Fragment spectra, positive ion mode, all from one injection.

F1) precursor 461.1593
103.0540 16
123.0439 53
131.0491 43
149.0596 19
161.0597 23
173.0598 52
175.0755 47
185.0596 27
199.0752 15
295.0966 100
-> Ion formula C27H25O7+; adduct and structure open. tR 8.9 min.
Peak assignments: 103.0540: C8H7+ | 123.0439: C7H7O2+ | 131.0491: C9H7O+ | 149.0596: C9H9O2+ | 161.0597: C10H9O2+ | 173.0598: C11H9O2+ | 175.0755: C11H11O2+ | 185.0596: C12H9O2+ | 199.0752: C13H11O2+ | 295.0966: C18H15O4+

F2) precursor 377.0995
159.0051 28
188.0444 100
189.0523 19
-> Ion formula C20H18NaO6+; adduct and structure open. tR 8.7 min.
Peak assignments: 159.0051: C7H4NaO3+ | 188.0444: C9H9NaO3+• | 189.0523: C9H10NaO3+

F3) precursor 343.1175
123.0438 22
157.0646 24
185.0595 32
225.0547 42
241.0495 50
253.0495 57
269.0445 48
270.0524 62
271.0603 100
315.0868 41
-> Ion formula C19H19O6+; adduct and structure open. tR 8.9 min.
Peak assignments: 123.0438: C7H7O2+ | 157.0646: C11H9O+ | 185.0595: C12H9O2+ | 225.0547: C14H9O3+ | 241.0495: C14H9O4+ | 253.0495: C15H9O4+ loss of C4H10O2 | 269.0445: C15H9O5+ loss of C4H10O | 270.0524: C15H10O5+• | 271.0603: C15H11O5+ loss of C4H8O

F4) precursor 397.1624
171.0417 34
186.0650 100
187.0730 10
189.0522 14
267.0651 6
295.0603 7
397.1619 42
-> Ion C21H26NaO6+, likely [M+Na]+ of C21H26O6; structure open. tR 8.8 min.
Structure candidates for C21H26O6 [M+Na]+, most likely first: CC=Cc1ccc(OC(C)C(O)c2cc(O)c(OC)c(OC)c2)c(OC)c1 (10%) | CC=Cc1ccc(OC(C)C(O)c2cc(OC)c(O)c(OC)c2)c(OC)c1 (6%) | none of these (84%)
Peak assignments: 171.0417: C9H8NaO2+ | 186.0650: C10H11NaO2+• | 187.0730: C10H12NaO2+ | 189.0522: C9H10NaO3+ | 397.1619: C21H26NaO6+ precursor

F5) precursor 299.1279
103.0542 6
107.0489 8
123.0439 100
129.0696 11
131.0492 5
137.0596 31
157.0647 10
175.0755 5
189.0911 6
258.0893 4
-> Ion C18H19O4+, likely [M+H]+ of C18H18O4; structure open. tR 8.8 min.
Structure candidates for C18H18O4 [M+H]+, most likely first: C=CCc1cc2c(c(OC)c1)OC(c1ccc(O)c(O)c1)C2 (in silico) (11%) | none of these (89%)
Peak assignments: 103.0542: C8H7+ | 107.0489: C7H7O+ | 123.0439: C7H7O2+ | 129.0696: C10H9+ | 131.0492: C9H7O+ | 137.0596: C8H9O2+ | 157.0647: C11H9O+ | 175.0755: C11H11O2+ | 189.0911: C12H13O2+

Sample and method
Sample origin: Piper
MS platform: Orbitrap ID-X
Preparation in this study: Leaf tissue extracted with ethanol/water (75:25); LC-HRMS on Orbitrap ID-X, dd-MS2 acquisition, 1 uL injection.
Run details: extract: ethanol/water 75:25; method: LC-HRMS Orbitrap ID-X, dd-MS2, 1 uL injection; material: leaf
Data set: Piper Plants LC-HRMS Screening
Tags: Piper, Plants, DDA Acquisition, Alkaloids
